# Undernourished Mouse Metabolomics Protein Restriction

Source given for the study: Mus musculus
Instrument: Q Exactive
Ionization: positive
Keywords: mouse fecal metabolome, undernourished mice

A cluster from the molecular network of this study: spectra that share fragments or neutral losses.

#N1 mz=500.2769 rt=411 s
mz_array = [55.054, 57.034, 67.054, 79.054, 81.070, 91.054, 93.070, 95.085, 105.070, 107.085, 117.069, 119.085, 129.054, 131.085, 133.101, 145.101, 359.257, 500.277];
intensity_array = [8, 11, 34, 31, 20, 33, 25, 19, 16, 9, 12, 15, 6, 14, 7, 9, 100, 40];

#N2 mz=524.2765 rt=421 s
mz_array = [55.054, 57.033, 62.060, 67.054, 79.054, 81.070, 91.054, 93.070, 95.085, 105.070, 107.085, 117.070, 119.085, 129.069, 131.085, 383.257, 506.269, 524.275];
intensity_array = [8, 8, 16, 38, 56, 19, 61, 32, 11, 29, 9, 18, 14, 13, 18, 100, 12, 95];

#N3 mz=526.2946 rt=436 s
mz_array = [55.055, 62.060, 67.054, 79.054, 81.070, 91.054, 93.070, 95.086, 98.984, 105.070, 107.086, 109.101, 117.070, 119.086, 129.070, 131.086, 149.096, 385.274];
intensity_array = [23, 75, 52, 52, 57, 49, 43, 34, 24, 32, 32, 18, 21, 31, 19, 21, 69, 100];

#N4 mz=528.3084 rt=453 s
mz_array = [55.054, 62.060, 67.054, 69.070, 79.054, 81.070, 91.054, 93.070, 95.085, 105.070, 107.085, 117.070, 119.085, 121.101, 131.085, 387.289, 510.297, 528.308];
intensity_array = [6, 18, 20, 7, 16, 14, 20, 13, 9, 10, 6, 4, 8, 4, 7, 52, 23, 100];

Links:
N4 - N1: 28.031 (+C2H4)
N4 - N2: 4.032 (+H4)
N4 - N3: 2.014 (+H2)

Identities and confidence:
N4: Fragments are those of a lysophosphatidylethanolamine. Mass fits LPE 22:5, C27H46NO7P, as [M+H]+.
N1: Lipid: LPE 20:5 (C25H42NO7P, [M+H]+).
N2: Level 4: C27H42NO7P | [M+H]+.
N3: Fragments: 385.274 C25H37O3+, 149.096 C10H13O+, 62.060 C2H8NO+. lysophosphatidylethanolamine; LPE 22:6; C27H44NO7P; [M+H]+.
